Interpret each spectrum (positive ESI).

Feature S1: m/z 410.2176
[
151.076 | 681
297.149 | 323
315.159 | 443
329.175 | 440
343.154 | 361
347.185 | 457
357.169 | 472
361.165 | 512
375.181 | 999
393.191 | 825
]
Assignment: Likely formula C21H28O7 ([M+NH4]+, ion C21H32NO7+). (p = 0.98). RT = 7.7 min.
Fragment ions: 393.191 = C21H29O7+ (loss of NH3); 375.181 = C21H27O6+ (loss of H2O + NH3); 361.165 = C20H25O6+ (loss of CH7NO); 357.169 = C21H25O5+ (loss of 2 H2O + NH3); 347.185 = C20H27O5+ (loss of CH5NO2); 343.154 = C20H23O5+ (loss of CH9NO2); 329.175 = C20H25O4+ (loss of CH7NO3); 315.159 = C19H23O4+ (loss of C2H9NO3); 297.149 = C19H21O3+; 151.076 = C9H11O2+

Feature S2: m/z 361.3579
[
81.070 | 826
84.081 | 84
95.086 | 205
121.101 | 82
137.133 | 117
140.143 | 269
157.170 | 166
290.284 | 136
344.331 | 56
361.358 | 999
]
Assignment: Likely formula C24H44N2 ([M+H]+, ion C24H45N2+). (p = 0.97). RT = 7.6 min.
Fragment ions: 361.358 = C24H45N2+ precursor; 344.331 = C24H42N+ (loss of NH3); 290.284 = C20H36N+ (loss of C4H9N); 157.170 = C9H21N2+; 140.143 = C9H18N+; 137.133 = C10H17+; 121.101 = C9H13+; 95.086 = C7H11+; 84.081 = C5H10N+; 81.070 = C6H9+
Structure candidates for C24H44N2 [M+H]+, most likely first: CC(C)=CCCC(C)=CCCC(C)=CCN(CC=C(C)C)CCCCN (in silico) (0.21); not listed (0.79)

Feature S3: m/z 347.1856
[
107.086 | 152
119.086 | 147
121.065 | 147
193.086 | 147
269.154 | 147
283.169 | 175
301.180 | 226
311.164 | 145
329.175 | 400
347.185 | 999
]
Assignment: The ion is C20H27O5+. (p = 1.00). RT = 7.9 min.
Fragment ions: 347.185 = C20H27O5+ precursor; 329.175 = C20H25O4+ (loss of H2O); 311.164 = C20H23O3+ (loss of 2 H2O); 301.180 = C19H25O3+ (loss of CH2O2); 283.169 = C19H23O2+ (loss of CH2O2 + H2O); 269.154 = C18H21O2+ (loss of C2H6O3); 193.086 = C11H13O3+; 121.065 = C8H9O+; 119.086 = C9H11+; 107.086 = C8H11+

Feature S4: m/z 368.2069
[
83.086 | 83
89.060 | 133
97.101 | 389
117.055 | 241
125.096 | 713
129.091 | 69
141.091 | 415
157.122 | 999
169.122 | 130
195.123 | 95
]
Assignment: Likely formula C19H26O6 ([M+NH4]+, ion C19H30NO6+). (p = 0.99). RT = 7.6 min.
Fragment ions: 195.123 = C8H19O5+; 169.122 = C10H17O2+; 157.122 = C9H17O2+; 141.091 = C8H13O2+; 129.091 = C7H13O2+; 125.096 = C8H13O+; 117.055 = C5H9O3+; 97.101 = C7H13+; 89.060 = C4H9O2+; 83.086 = C6H11+

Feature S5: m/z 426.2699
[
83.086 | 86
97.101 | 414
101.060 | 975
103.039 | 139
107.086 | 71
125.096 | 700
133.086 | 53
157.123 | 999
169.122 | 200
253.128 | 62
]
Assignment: Likely formula C19H36O9 ([M+NH4]+, ion C19H40NO9+). (p = 0.95). RT = 7.9 min.
Fragment ions: 253.128 = C10H21O7+; 169.122 = C10H17O2+; 157.123 = C9H17O2+; 133.086 = C6H13O3+; 125.096 = C8H13O+; 107.086 = C8H11+; 103.039 = C4H7O3+; 101.060 = C5H9O2+; 97.101 = C7H13+; 83.086 = C6H11+

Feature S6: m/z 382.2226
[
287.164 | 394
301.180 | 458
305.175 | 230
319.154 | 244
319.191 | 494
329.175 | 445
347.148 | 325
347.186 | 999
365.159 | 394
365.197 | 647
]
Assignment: Likely formula C20H28O6 ([M+NH4]+, ion C20H32NO6+). (p = 0.96). RT = 7.9 min.
Fragment ions: 365.197 = C20H29O6+ (loss of NH3); 347.186 = C20H27O5+ (loss of H2O + NH3); 329.175 = C20H25O4+ (loss of 2 H2O + NH3); 319.191 = C19H27O4+ (loss of CH5NO2); 319.154 = C18H23O5+ (loss of C2H9NO); 305.175 = C18H25O4+ (loss of C2H7NO2); 301.180 = C19H25O3+ (loss of CH7NO3); 287.164 = C18H23O3+ (loss of C2H9NO3)

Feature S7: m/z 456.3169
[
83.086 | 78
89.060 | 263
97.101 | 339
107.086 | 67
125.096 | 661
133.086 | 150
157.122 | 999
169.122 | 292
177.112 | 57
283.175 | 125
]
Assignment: Likely formula C21H42O9 ([M+NH4]+, ion C21H46NO9+). Likely class: Fatty Acyls. (p = 0.99). RT = 7.8 min.
Fragment ions: 283.175 = C12H27O7+; 177.112 = C8H17O4+; 169.122 = C10H17O2+; 157.122 = C9H17O2+; 133.086 = C6H13O3+; 125.096 = C8H13O+; 107.086 = C8H11+; 97.101 = C7H13+; 89.060 = C4H9O2+; 83.086 = C6H11+

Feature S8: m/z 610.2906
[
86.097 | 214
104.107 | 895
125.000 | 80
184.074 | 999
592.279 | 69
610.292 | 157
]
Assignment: Level 4: C27H49NO10P2 | [M+H]+. RT = 7.6 min.
Fragment ions: 610.292 = C27H50NO10P2+ precursor; 592.279 = C27H48NO9P2+ (loss of H2O); 184.074 = C5H15NO4P+; 125.000 = C2H6O4P+; 104.107 = C5H14NO+; 86.097 = C5H12N+

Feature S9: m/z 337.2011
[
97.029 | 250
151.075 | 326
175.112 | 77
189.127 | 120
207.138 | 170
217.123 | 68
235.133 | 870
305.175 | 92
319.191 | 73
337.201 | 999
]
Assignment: The ion is C19H29O5+. (p = 1.00). RT = 7.8 min.
Fragment ions: 337.201 = C19H29O5+ precursor; 319.191 = C19H27O4+ (loss of H2O); 305.175 = C18H25O4+ (loss of CH4O); 235.133 = C14H19O3+; 217.123 = C14H17O2+; 207.138 = C13H19O2+; 189.127 = C13H17O+; 175.112 = C12H15O+; 151.075 = C9H11O2+; 97.029 = C5H5O2+

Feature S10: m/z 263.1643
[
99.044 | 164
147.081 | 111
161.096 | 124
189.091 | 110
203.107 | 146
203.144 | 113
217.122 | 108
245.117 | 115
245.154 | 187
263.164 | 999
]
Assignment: The ion is C16H23O3+. (p = 1.00). RT = 7.8 min.
Fragment ions: 263.164 = C16H23O3+ precursor; 245.154 = C16H21O2+ (loss of H2O); 217.122 = C14H17O2+ (loss of C2H6O); 203.144 = C14H19O+ (loss of C2H4O2); 203.107 = C13H15O2+ (loss of C3H8O); 189.091 = C12H13O2+ (loss of C4H10O); 161.096 = C11H13O+; 147.081 = C10H11O+; 99.044 = C5H7O2+

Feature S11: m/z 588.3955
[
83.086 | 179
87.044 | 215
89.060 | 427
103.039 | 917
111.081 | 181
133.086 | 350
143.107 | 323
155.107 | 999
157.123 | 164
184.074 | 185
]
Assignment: Likely formula C27H54O12 ([M+NH4]+, ion C27H58NO12+). (p = 0.98). RT = 7.7 min.
Fragment ions: 184.074 = C9H12O4+•; 157.123 = C9H17O2+; 155.107 = C9H15O2+; 143.107 = C8H15O2+; 133.086 = C6H13O3+; 111.081 = C7H11O+; 103.039 = C4H7O3+; 89.060 = C4H9O2+; 87.044 = C4H7O2+; 83.086 = C6H11+

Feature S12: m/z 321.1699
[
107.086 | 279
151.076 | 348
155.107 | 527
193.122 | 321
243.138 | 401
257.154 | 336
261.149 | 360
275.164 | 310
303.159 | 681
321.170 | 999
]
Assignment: The ion is C18H25O5+. (p = 1.00). RT = 7.9 min.
Fragment ions: 321.170 = C18H25O5+ precursor; 303.159 = C18H23O4+ (loss of H2O); 275.164 = C17H23O3+ (loss of CH2O2); 261.149 = C16H21O3+ (loss of C2H4O2); 257.154 = C17H21O2+ (loss of CH2O2 + H2O); 243.138 = C16H19O2+ (loss of C2H6O3); 193.122 = C12H17O2+; 155.107 = C9H15O2+; 151.076 = C9H11O2+; 107.086 = C8H11+

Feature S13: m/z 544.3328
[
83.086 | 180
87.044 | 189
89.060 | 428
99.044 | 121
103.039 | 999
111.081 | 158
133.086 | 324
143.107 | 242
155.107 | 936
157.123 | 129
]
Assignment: Likely formula C24H46O12 ([M+NH4]+, ion C24H50NO12+). Likely class: Carboxylic acids and derivatives. (p = 0.99). RT = 7.6 min.
Fragment ions: 157.123 = C9H17O2+; 155.107 = C9H15O2+; 143.107 = C8H15O2+; 133.086 = C6H13O3+; 111.081 = C7H11O+; 103.039 = C4H7O3+; 99.044 = C5H7O2+; 89.060 = C4H9O2+; 87.044 = C4H7O2+; 83.086 = C6H11+

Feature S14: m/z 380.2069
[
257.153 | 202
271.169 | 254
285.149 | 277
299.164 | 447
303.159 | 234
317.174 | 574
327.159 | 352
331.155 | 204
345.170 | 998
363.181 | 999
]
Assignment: Likely formula C20H26O6 ([M+NH4]+, ion C20H30NO6+). (p = 0.98). RT = 7.5 min.
Fragment ions: 363.181 = C20H27O6+ (loss of NH3); 345.170 = C20H25O5+ (loss of H2O + NH3); 331.155 = C19H23O5+ (loss of CH7NO); 327.159 = C20H23O4+ (loss of 2 H2O + NH3); 317.174 = C19H25O4+ (loss of CH5NO2); 303.159 = C18H23O4+ (loss of C2H7NO2); 299.164 = C19H23O3+ (loss of CH7NO3); 285.149 = C18H21O3+ (loss of C2H9NO3); 271.169 = C18H23O2+; 257.153 = C17H21O2+

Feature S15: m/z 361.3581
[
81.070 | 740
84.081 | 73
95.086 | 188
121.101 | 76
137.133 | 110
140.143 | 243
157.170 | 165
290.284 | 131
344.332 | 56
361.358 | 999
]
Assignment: Likely formula C24H44N2 ([M+H]+, ion C24H45N2+). (p = 0.97). RT = 7.7 min.
Fragment ions: 361.358 = C24H45N2+ precursor; 344.332 = C24H42N+ (loss of NH3); 290.284 = C20H36N+ (loss of C4H9N); 157.170 = C9H21N2+; 140.143 = C9H18N+; 137.133 = C10H17+; 121.101 = C9H13+; 95.086 = C7H11+; 84.081 = C5H10N+; 81.070 = C6H9+
Structure candidates for C24H44N2 [M+H]+, most likely first: CC(C)=CCCC(C)=CCCC(C)=CCN(CC=C(C)C)CCCCN (in silico) (0.21); not listed (0.79)

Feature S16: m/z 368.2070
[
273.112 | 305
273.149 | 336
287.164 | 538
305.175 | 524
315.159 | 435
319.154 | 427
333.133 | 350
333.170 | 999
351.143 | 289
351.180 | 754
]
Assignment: Likely formula C19H26O6 ([M+NH4]+, ion C19H30NO6+). (p = 0.97). RT = 7.7 min.
Fragment ions: 351.180 = C19H27O6+ (loss of NH3); 333.170 = C19H25O5+ (loss of H2O + NH3); 319.154 = C18H23O5+ (loss of CH7NO); 315.159 = C19H23O4+ (loss of 2 H2O + NH3); 305.175 = C18H25O4+ (loss of CH5NO2); 287.164 = C18H23O3+ (loss of CH7NO3); 273.149 = C17H21O3+ (loss of C2H9NO3); 273.112 = C16H17O4+ (loss of C3H13NO2)

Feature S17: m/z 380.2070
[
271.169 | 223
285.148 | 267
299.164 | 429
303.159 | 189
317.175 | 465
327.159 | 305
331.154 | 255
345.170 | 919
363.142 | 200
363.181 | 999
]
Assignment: Likely formula C20H26O6 ([M+NH4]+, ion C20H30NO6+). (p = 0.99). RT = 7.8 min.
Fragment ions: 363.181 = C20H27O6+ (loss of NH3); 345.170 = C20H25O5+ (loss of H2O + NH3); 331.154 = C19H23O5+ (loss of CH7NO); 327.159 = C20H23O4+ (loss of 2 H2O + NH3); 317.175 = C19H25O4+ (loss of CH5NO2); 303.159 = C18H23O4+ (loss of C2H7NO2); 299.164 = C19H23O3+ (loss of CH7NO3); 285.148 = C18H21O3+ (loss of C2H9NO3); 271.169 = C18H23O2+

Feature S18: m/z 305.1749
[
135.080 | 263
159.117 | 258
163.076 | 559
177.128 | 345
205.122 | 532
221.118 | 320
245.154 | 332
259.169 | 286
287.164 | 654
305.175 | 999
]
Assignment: The ion is C18H25O4+. (p = 1.00). RT = 7.6 min.
Fragment ions: 305.175 = C18H25O4+ precursor; 287.164 = C18H23O3+ (loss of H2O); 259.169 = C17H23O2+ (loss of CH2O2); 245.154 = C16H21O2+ (loss of C2H4O2); 221.118 = C13H17O3+ (loss of C5H8O); 205.122 = C13H17O2+; 177.128 = C12H17O+; 163.076 = C10H11O2+; 159.117 = C12H15+; 135.080 = C9H11O+

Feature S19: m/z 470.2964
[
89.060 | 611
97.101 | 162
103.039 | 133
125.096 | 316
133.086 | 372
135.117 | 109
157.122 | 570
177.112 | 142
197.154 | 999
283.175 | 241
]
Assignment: Likely formula C21H40O10 ([M+NH4]+, ion C21H44NO10+). (p = 0.97). RT = 7.7 min.
Fragment ions: 283.175 = C12H27O7+; 197.154 = C12H21O2+; 177.112 = C8H17O4+; 157.122 = C9H17O2+; 135.117 = C10H15+; 133.086 = C6H13O3+; 125.096 = C8H13O+; 103.039 = C4H7O3+; 97.101 = C7H13+; 89.060 = C4H9O2+

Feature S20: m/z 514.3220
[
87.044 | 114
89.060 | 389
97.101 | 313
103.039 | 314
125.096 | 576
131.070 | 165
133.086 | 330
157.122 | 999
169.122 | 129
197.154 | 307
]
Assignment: Likely formula C23H44O11 ([M+NH4]+, ion C23H48NO11+). Likely class: Carboxylic acids and derivatives. (p = 0.98). RT = 7.7 min.
Fragment ions: 197.154 = C12H21O2+; 169.122 = C10H17O2+; 157.122 = C9H17O2+; 133.086 = C6H13O3+; 131.070 = C6H11O3+; 125.096 = C8H13O+; 103.039 = C4H7O3+; 97.101 = C7H13+; 89.060 = C4H9O2+; 87.044 = C4H7O2+

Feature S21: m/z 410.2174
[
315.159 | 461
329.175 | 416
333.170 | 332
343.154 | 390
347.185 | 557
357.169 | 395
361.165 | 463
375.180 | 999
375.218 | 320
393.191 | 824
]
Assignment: Likely formula C21H28O7 ([M+NH4]+, ion C21H32NO7+). (p = 0.92). RT = 7.9 min.
Fragment ions: 393.191 = C21H29O7+ (loss of NH3); 375.180 = C21H27O6+ (loss of H2O + NH3); 361.165 = C20H25O6+ (loss of CH7NO); 357.169 = C21H25O5+ (loss of 2 H2O + NH3); 347.185 = C20H27O5+ (loss of CH5NO2); 343.154 = C20H23O5+ (loss of CH9NO2); 333.170 = C19H25O5+ (loss of C2H7NO2); 329.175 = C20H25O4+ (loss of CH7NO3); 315.159 = C19H23O4+ (loss of C2H9NO3)

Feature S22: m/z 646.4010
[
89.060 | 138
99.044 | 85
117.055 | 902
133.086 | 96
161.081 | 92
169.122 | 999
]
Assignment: Likely formula C29H56O14 ([M+NH4]+, ion C29H60NO14+). (p = 0.99). RT = 7.7 min.
Fragment ions: 169.122 = C10H17O2+; 161.081 = C7H13O4+; 133.086 = C6H13O3+; 117.055 = C5H9O3+; 99.044 = C5H7O2+; 89.060 = C4H9O2+

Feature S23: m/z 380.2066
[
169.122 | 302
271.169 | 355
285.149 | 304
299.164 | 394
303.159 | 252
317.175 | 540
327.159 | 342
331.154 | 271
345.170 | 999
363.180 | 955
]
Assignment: Likely formula C20H26O6 ([M+NH4]+, ion C20H30NO6+). (p = 0.97). RT = 7.9 min.
Fragment ions: 363.180 = C20H27O6+ (loss of NH3); 345.170 = C20H25O5+ (loss of H2O + NH3); 331.154 = C19H23O5+ (loss of CH7NO); 327.159 = C20H23O4+ (loss of 2 H2O + NH3); 317.175 = C19H25O4+ (loss of CH5NO2); 303.159 = C18H23O4+ (loss of C2H7NO2); 299.164 = C19H23O3+ (loss of CH7NO3); 285.149 = C18H21O3+ (loss of C2H9NO3); 271.169 = C18H23O2+; 169.122 = C10H17O2+

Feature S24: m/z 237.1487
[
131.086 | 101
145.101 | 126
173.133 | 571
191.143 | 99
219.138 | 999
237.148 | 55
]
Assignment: Likely formula C14H20O3 ([M+H]+, ion C14H21O3+). (p = 0.97). RT = 7.7 min.
Fragment ions: 237.148 = C14H21O3+ precursor; 219.138 = C14H19O2+ (loss of H2O); 191.143 = C13H19O+ (loss of CH2O2); 173.133 = C13H17+ (loss of CH2O2 + H2O); 145.101 = C11H13+ (loss of C3H8O3); 131.086 = C10H11+

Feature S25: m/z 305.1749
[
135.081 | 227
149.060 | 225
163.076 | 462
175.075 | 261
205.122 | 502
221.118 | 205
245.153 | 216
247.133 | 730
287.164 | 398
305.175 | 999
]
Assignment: The ion is C18H25O4+. (p = 1.00). RT = 7.9 min.
Fragment ions: 305.175 = C18H25O4+ precursor; 287.164 = C18H23O3+ (loss of H2O); 247.133 = C15H19O3+ (loss of C3H6O); 245.153 = C16H21O2+ (loss of C2H4O2); 221.118 = C13H17O3+ (loss of C5H8O); 205.122 = C13H17O2+; 175.075 = C11H11O2+; 163.076 = C10H11O2+; 149.060 = C9H9O2+; 135.081 = C9H11O+

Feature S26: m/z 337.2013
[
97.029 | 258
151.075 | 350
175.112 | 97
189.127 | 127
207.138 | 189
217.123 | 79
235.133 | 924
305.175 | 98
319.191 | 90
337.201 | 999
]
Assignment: The ion is C19H29O5+. (p = 1.00). RT = 7.7 min.
Fragment ions: 337.201 = C19H29O5+ precursor; 319.191 = C19H27O4+ (loss of H2O); 305.175 = C18H25O4+ (loss of CH4O); 235.133 = C14H19O3+; 217.123 = C14H17O2+; 207.138 = C13H19O2+; 189.127 = C13H17O+; 175.112 = C12H15O+; 151.075 = C9H11O2+; 97.029 = C5H5O2+

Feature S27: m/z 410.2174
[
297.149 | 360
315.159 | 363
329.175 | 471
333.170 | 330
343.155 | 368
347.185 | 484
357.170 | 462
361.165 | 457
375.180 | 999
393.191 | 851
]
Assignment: Likely formula C21H28O7 ([M+NH4]+, ion C21H32NO7+). (p = 0.97). RT = 7.6 min.
Fragment ions: 393.191 = C21H29O7+ (loss of NH3); 375.180 = C21H27O6+ (loss of H2O + NH3); 361.165 = C20H25O6+ (loss of CH7NO); 357.170 = C21H25O5+ (loss of 2 H2O + NH3); 347.185 = C20H27O5+ (loss of CH5NO2); 343.155 = C20H23O5+ (loss of CH9NO2); 333.170 = C19H25O5+ (loss of C2H7NO2); 329.175 = C20H25O4+ (loss of CH7NO3); 315.159 = C19H23O4+ (loss of C2H9NO3); 297.149 = C19H21O3+

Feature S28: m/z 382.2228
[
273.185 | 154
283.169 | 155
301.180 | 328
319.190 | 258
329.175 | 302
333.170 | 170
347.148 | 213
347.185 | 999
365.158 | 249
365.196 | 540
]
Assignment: Likely formula C20H28O6 ([M+NH4]+, ion C20H32NO6+). (p = 0.97). RT = 8.0 min.
Fragment ions: 365.196 = C20H29O6+ (loss of NH3); 347.185 = C20H27O5+ (loss of H2O + NH3); 333.170 = C19H25O5+ (loss of CH7NO); 329.175 = C20H25O4+ (loss of 2 H2O + NH3); 319.190 = C19H27O4+ (loss of CH5NO2); 301.180 = C19H25O3+ (loss of CH7NO3); 283.169 = C19H23O2+ (loss of CH9NO4); 273.185 = C18H25O2+

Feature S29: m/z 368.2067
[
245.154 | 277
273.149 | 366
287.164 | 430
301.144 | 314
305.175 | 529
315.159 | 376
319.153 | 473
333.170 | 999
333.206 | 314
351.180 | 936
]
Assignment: Likely formula C19H26O6 ([M+NH4]+, ion C19H30NO6+). (p = 0.97). RT = 7.9 min.
Fragment ions: 351.180 = C19H27O6+ (loss of NH3); 333.170 = C19H25O5+ (loss of H2O + NH3); 319.153 = C18H23O5+ (loss of CH7NO); 315.159 = C19H23O4+ (loss of 2 H2O + NH3); 305.175 = C18H25O4+ (loss of CH5NO2); 301.144 = C18H21O4+ (loss of CH9NO2); 287.164 = C18H23O3+ (loss of CH7NO3); 273.149 = C17H21O3+ (loss of C2H9NO3); 245.154 = C16H21O2+

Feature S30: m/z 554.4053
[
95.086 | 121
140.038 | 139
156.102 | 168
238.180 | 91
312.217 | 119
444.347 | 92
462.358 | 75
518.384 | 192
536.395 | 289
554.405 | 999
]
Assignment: Likely formula C31H55NO7 ([M+H]+, ion C31H56NO7+). (p = 0.88). RT = 7.8 min.
Fragment ions: 554.405 = C31H56NO7+ precursor; 536.395 = C31H54NO6+ (loss of H2O); 518.384 = C31H52NO5+ (loss of 2 H2O); 462.358 = C28H48NO4+ (loss of C3H8O3); 444.347 = C28H46NO3+; 312.217 = C17H30NO4+; 238.180 = C14H24NO2+; 156.102 = C8H14NO2+; 95.086 = C7H11+

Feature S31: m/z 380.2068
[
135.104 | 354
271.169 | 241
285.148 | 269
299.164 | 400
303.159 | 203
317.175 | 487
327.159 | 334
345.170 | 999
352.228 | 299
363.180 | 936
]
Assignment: The ion is C20H30NO6+. (p = 1.00). RT = 7.6 min.
Fragment ions: 363.180 = C20H27O6+ (loss of NH3); 345.170 = C20H25O5+ (loss of H2O + NH3); 327.159 = C20H23O4+ (loss of 2 H2O + NH3); 317.175 = C19H25O4+ (loss of CH5NO2); 303.159 = C18H23O4+ (loss of C2H7NO2); 299.164 = C19H23O3+ (loss of CH7NO3); 285.148 = C18H21O3+ (loss of C2H9NO3); 271.169 = C18H23O2+

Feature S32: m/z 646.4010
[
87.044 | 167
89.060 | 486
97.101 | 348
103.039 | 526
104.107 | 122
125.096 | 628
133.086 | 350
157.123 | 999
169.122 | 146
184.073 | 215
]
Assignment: Likely formula C29H56O14 ([M+NH4]+, ion C29H60NO14+). Likely class: Carboxylic acids and derivatives. (p = 0.97). RT = 7.9 min.
Fragment ions: 184.073 = C9H12O4+•; 169.122 = C10H17O2+; 157.123 = C9H17O2+; 133.086 = C6H13O3+; 125.096 = C8H13O+; 103.039 = C4H7O3+; 97.101 = C7H13+; 89.060 = C4H9O2+; 87.044 = C4H7O2+

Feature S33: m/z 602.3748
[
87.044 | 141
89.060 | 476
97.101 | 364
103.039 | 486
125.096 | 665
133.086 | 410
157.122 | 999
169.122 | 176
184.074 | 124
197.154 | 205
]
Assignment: Likely formula C27H52O13 ([M+NH4]+, ion C27H56NO13+). Likely class: Carboxylic acids and derivatives. (p = 0.97). RT = 7.8 min.
Fragment ions: 197.154 = C12H21O2+; 184.074 = C9H12O4+•; 169.122 = C10H17O2+; 157.122 = C9H17O2+; 133.086 = C6H13O3+; 125.096 = C8H13O+; 103.039 = C4H7O3+; 97.101 = C7H13+; 89.060 = C4H9O2+; 87.044 = C4H7O2+

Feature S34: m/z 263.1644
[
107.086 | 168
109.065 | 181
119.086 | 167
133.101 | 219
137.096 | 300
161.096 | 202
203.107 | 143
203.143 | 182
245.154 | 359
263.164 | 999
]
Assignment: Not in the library, but it fragments like Damsin (C=C1C(=O)OC2C1CCC(C)C1CCC(=O)C12C) offset by +14.0157 = +CH2. (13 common, 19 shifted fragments) That gives C16H22O3 ([M+H]+). The link is tentative. RT = 7.6 min.
Fragment ions: 263.164 = C16H23O3+ precursor; 245.154 = C16H21O2+ (loss of H2O); 203.143 = C14H19O+ (loss of C2H4O2); 203.107 = C13H15O2+ (loss of C3H8O); 161.096 = C11H13O+; 137.096 = C9H13O+; 133.101 = C10H13+; 119.086 = C9H11+; 109.065 = C7H9O+; 107.086 = C8H11+

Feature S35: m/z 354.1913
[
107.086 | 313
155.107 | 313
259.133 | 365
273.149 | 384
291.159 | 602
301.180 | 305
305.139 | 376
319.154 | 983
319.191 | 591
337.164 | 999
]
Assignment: Likely formula C18H24O6 ([M+NH4]+, ion C18H28NO6+). (p = 0.96). RT = 7.6 min.
Fragment ions: 337.164 = C18H25O6+ (loss of NH3); 319.154 = C18H23O5+ (loss of H2O + NH3); 305.139 = C17H21O5+ (loss of CH7NO); 291.159 = C17H23O4+ (loss of CH5NO2); 273.149 = C17H21O3+ (loss of CH7NO3); 259.133 = C16H19O3+ (loss of C2H9NO3); 155.107 = C9H15O2+; 107.086 = C8H11+

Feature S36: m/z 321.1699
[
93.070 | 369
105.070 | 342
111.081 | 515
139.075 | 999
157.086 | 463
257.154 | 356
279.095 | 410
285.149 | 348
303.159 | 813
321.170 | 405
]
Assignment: The ion is C18H25O5+. (p = 1.00). RT = 7.6 min.
Fragment ions: 321.170 = C18H25O5+ precursor; 303.159 = C18H23O4+ (loss of H2O); 285.149 = C18H21O3+ (loss of 2 H2O); 257.154 = C17H21O2+ (loss of CH2O2 + H2O); 157.086 = C8H13O3+; 139.075 = C8H11O2+; 111.081 = C7H11O+; 105.070 = C8H9+; 93.070 = C7H9+

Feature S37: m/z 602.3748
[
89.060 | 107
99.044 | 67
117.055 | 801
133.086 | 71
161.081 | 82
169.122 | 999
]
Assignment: Likely formula C27H52O13 ([M+NH4]+, ion C27H56NO13+). (p = 0.99). RT = 7.7 min.
Fragment ions: 169.122 = C10H17O2+; 161.081 = C7H13O4+; 133.086 = C6H13O3+; 117.055 = C5H9O3+; 99.044 = C5H7O2+; 89.060 = C4H9O2+

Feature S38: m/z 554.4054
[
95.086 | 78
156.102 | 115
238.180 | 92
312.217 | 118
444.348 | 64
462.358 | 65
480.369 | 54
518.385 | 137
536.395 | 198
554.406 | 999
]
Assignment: Likely formula C31H55NO7 ([M+H]+, ion C31H56NO7+). (p = 0.88). RT = 7.9 min.
Fragment ions: 554.406 = C31H56NO7+ precursor; 536.395 = C31H54NO6+ (loss of H2O); 518.385 = C31H52NO5+ (loss of 2 H2O); 480.369 = C28H50NO5+ (loss of C3H6O2); 462.358 = C28H48NO4+ (loss of C3H8O3); 444.348 = C28H46NO3+; 312.217 = C17H30NO4+; 238.180 = C14H24NO2+; 156.102 = C8H14NO2+; 95.086 = C7H11+

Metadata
Source given for the study: Ocean Environmental Samples
MS platform: Q Exactive
Sample: method: Q Exactive
Project: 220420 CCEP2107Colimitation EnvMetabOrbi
